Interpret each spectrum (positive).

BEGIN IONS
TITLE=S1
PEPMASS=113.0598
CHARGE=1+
113.060 999 C6H9O2+ precursor
69.034 647 C4H5O+ (loss of C2H4O)
79.054 100
96.081 91
71.029 87
69.070 59 C5H9+ (loss of CO2)
97.065 30
70.037 29
72.937 19
70.065 17
68.050 14
END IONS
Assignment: The ion is C6H9O2+. Elutes at 4.3 min.
Chance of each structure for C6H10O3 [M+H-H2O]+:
(Hydroxyethyl)methacrylate, C=C(C)C(=O)OCCO, p=38%
other, p=62%

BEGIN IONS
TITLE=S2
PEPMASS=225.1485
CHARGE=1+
225.149 999 C13H21O3+ precursor
123.081 225 C8H11O+
95.086 204 C7H11+
109.101 160 C8H13+
81.070 156 C6H9+
107.086 147 C8H11+
93.070 134 C7H9+
151.112 133 C10H15O+ (loss of C3H6O2)
149.096 125 C10H13O+ (loss of C3H8O2)
99.044 114 C5H7O2+
209.154 100
121.101 99 C9H13+
124.087 99
119.086 97 C9H11+
67.055 92 C5H7+
162.007 89
69.070 81 C5H9+
85.065 80 C5H9O+
95.049 80 C6H7O+
109.065 80 C7H9O+
57.070 79 C4H9+
97.065 79 C6H9O+
END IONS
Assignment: The ion is best explained as C13H21O3+. Elutes at 4.3 min.

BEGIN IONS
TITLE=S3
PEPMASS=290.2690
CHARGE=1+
290.269 999 C16H36NO3+ precursor
242.248 396 C15H32NO+ (loss of CH4O2)
88.076 89 C4H10NO+
74.060 77 C3H8NO+
122.081 77 C4H12NO3+
243.251 60
56.050 56 C3H6N+
58.066 49 C3H8N+
118.086 41 C5H12NO2+
57.070 37 C4H9+
71.086 27 C5H11+
272.258 26 C16H34NO2+ (loss of H2O)
158.976 23
86.060 13
84.081 12
60.045 12
85.101 10
109.065 10
69.070 9
127.076 9
169.086 8
END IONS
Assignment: The ion is C16H36NO3+. Elutes at 4.3 min.

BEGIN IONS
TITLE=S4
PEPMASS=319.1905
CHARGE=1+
165.091 999 C10H13O2+
203.107 246 C13H15O2+
301.180 189 C19H25O3+ (loss of H2O)
283.169 188 C19H23O2+ (loss of 2 H2O)
149.096 128 C10H13O+
166.095 115
80.050 106
177.091 90 C11H13O2+
189.092 87 C12H13O2+
125.096 71 C8H13O+
319.190 68 C19H27O4+ precursor
137.097 59 C9H13O+
95.086 57 C7H11+
93.070 54 C7H9+
97.101 54 C7H13+
191.107 53 C12H15O2+
302.184 47
284.173 45
109.101 45 C8H13+
55.055 44 C4H7+
205.123 41 C13H17O2+
69.070 38
END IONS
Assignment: The ion is C19H27O4+. Elutes at 4.3 min.

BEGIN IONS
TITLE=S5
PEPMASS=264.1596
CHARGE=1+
264.159 999 C15H22NO3+ precursor
183.102 841 C10H15O3+ (loss of C5H7N)
134.097 533 C9H12N+
165.091 526 C10H13O2+ (loss of C5H9NO)
246.149 232 C15H20NO2+ (loss of H2O)
137.096 142 C9H13O+
225.043 128
125.060 124 C7H9O2+
123.081 119 C8H11O+
95.086 114 C7H11+
146.096 112 C10H12N+
184.105 101
93.070 97 C7H9+
108.081 95 C7H10N+
59.050 92 C3H7O+
101.060 84 C5H9O2+
166.094 78
97.065 76 C6H9O+
119.086 76 C9H11+
81.070 74 C6H9+
223.064 70
228.138 67 C15H18NO+ (loss of 2 H2O)
END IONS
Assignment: The ion is C15H22NO3+. Elutes at 4.2 min.

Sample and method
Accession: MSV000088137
